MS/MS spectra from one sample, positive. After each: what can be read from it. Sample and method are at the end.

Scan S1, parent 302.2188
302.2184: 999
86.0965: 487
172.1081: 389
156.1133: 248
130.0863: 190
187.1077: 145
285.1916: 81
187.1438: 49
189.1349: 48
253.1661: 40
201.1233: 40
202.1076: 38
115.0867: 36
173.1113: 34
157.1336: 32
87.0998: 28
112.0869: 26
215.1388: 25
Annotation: C13H28N5O3+; most likely C13H27N5O3 as [M+H]+. No structure assigned. Class: Carboxylic acids and derivatives. (p = 0.99). Retention time: 0.5 min.
Peak assignments: 86.0965 = C5H12N+; 112.0869 = C5H10N3+; 115.0867 = C5H11N2O+; 130.0863 = C6H12NO2+; 156.1133 = C7H14N3O+; 157.1336 = C8H17N2O+; 172.1081 = C7H14N3O2+; 187.1077 = C8H15N2O3+; 187.1438 = C9H19N2O2+; 189.1349 = C7H17N4O2+; 201.1233 = C9H17N2O3+; 215.1388 = C10H19N2O3+ (loss of C3H9N3); 253.1661 = C12H21N4O2+ (loss of CH7NO); 285.1916 = C13H25N4O3+ (loss of NH3); 302.2184 = precursor

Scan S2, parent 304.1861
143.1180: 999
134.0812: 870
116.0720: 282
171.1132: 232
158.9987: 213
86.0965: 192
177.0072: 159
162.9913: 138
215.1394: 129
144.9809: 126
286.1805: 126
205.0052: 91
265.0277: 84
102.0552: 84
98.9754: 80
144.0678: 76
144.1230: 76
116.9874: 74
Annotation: C13H26N3O5+; most likely C13H25N3O5 as [M+H]+. No structure assigned. (p = 0.99). Retention time: 0.7 min.
Peak assignments: 86.0965 = C5H12N+; 102.0552 = C4H8NO2+; 134.0812 = C5H12NO3+; 143.1180 = C7H15N2O+; 171.1132 = C8H15N2O2+; 215.1394 = C10H19N2O3+ (loss of C3H7NO2)

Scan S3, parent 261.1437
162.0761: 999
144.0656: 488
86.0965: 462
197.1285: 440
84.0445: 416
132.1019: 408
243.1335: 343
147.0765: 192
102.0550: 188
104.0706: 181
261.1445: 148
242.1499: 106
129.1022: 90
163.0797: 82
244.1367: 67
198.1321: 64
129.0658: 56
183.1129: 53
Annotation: Ion formula probably C11H21N2O5+. (p = 0.63). Retention time: 0.7 min.
Peak assignments: 84.0445 = C4H6NO+; 86.0965 = C5H12N+; 102.0550 = C4H8NO2+; 104.0706 = C4H10NO2+; 129.0658 = C5H9N2O2+; 129.1022 = C6H13N2O+; 132.1019 = C6H14NO2+; 144.0656 = C6H10NO3+; 147.0765 = C5H11N2O3+; 162.0761 = C6H12NO4+ (loss of C5H9NO); 183.1129 = C9H15N2O2+ (loss of C2H6O3); 197.1285 = C10H17N2O2+ (loss of CH2O2 + H2O); 243.1335 = C11H19N2O4+ (loss of H2O); 261.1445 = precursor

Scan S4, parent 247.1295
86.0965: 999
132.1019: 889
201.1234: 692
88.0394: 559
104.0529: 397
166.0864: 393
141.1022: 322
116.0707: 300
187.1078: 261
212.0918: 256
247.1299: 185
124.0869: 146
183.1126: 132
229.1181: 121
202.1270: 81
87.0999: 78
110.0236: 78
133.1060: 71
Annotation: C10H18N2O5, seen as [M+H]+. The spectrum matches aspartylleucine, CC(C)CC(NC(=O)C(N)CC(=O)O)C(=O)O (MSI level 2). A positional isomer or stereoisomer could give the same spectrum. Retention time: 0.7 min.
Peak assignments: 86.0965 = C5H12N+; 88.0394 = C3H6NO2+; 110.0236 = C5H4NO2+; 116.0707 = C5H10NO2+; 132.1019 = C6H14NO2+; 141.1022 = C7H13N2O+; 166.0864 = C9H12NO2+ (loss of CH7NO3); 183.1126 = C9H15N2O2+ (loss of CH2O2 + H2O); 187.1078 = C8H15N2O3+ (loss of C2H4O2); 201.1234 = C9H17N2O3+ (loss of CH2O2); 212.0918 = C10H14NO4+ (loss of H2O + NH3); 229.1181 = C10H17N2O4+ (loss of H2O); 247.1299 = precursor

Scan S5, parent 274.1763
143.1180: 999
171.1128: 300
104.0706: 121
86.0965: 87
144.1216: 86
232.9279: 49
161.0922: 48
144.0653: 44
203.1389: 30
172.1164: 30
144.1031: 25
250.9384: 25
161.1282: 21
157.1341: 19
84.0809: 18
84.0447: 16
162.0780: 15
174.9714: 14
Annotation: C12H24N3O4+; most likely C12H23N3O4 as [M+H]+. No structure assigned. (p = 0.99). Retention time: 0.7 min.
Peak assignments: 86.0965 = C5H12N+; 104.0706 = C4H10NO2+; 143.1180 = C7H15N2O+; 144.0653 = C6H10NO3+; 161.0922 = C6H13N2O3+; 171.1128 = C8H15N2O2+

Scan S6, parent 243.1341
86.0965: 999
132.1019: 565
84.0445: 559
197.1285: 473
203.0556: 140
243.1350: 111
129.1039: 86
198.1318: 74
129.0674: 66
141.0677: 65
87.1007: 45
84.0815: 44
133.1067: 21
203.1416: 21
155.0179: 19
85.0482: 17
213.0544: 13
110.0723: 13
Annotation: Ion formula C11H19N2O4+; adduct and structure open. (p = 1.00). Retention time: 0.7 min.
Peak assignments: 84.0445 = C4H6NO+; 84.0815 = C5H10N+; 86.0965 = C5H12N+; 132.1019 = C6H14NO2+; 197.1285 = C10H17N2O2+ (loss of CH2O2); 243.1350 = precursor

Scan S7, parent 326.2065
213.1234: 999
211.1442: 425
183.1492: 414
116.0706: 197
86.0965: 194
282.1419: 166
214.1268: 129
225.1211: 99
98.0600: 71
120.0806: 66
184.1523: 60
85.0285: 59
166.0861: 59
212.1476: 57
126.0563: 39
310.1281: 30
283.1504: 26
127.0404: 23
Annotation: C16H28N3O4+; most likely C16H27N3O4 as [M+H]+. No structure assigned. Class: Polypeptides. (p = 0.98). Retention time: 0.7 min.
Structure candidates for C16H27N3O4 [M+H]+, most likely first: Ile-Pro-Pro, CCC(C)C(N)C(=O)N1CCCC1C(=O)N1CCCC1C(=O)O 0.24; Leu-Pro-Pro, CC(C)CC(N)C(=O)N1CCCC1C(=O)N1CCCC1C(=O)O 0.21; not listed 0.55
Peak assignments: 85.0285 = C4H5O2+; 86.0965 = C5H12N+; 98.0600 = C5H8NO+; 116.0706 = C5H10NO2+; 120.0806 = C8H10N+; 166.0861 = C9H12NO2+; 183.1492 = C10H19N2O+; 211.1442 = C11H19N2O2+; 213.1234 = C10H17N2O3+

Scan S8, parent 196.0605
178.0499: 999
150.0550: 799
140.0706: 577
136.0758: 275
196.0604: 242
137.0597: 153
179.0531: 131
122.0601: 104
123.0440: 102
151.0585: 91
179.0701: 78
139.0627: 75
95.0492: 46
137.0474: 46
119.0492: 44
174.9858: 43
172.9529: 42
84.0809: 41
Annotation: C9H10NO4+; most likely C9H9NO4 as [M+H]+. No structure assigned. (p = 0.97). Retention time: 0.7 min.
Structure candidates for C9H9NO4 [M+H]+, most likely first: 2-Hydroxy-7-methoxy-2H-1,4-benzoxazin-3(4H)-one, COc1ccc2c(c1)OC(O)C(=O)N2 0.26; not listed 0.74
Peak assignments: 95.0492 = C6H7O+; 119.0492 = C8H7O+ (loss of CH3NO3); 122.0601 = C7H8NO+ (loss of C2H2O3); 123.0440 = C7H7O2+ (loss of C2H3NO2); 137.0597 = C8H9O2+ (loss of CHNO2); 140.0706 = C7H10NO2+ (loss of C2O2); 150.0550 = C8H8NO2+ (loss of CH2O2); 178.0499 = C9H8NO3+ (loss of H2O); 196.0604 = precursor

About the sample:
Species: Zea mays
Mass spectrometer: Q-Exactive
Study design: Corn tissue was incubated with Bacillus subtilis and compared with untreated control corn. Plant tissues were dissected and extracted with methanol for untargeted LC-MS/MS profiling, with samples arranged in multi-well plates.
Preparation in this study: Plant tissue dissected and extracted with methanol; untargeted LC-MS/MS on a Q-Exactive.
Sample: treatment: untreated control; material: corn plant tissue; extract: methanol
Dataset: Corn-Bacillus Interaction V
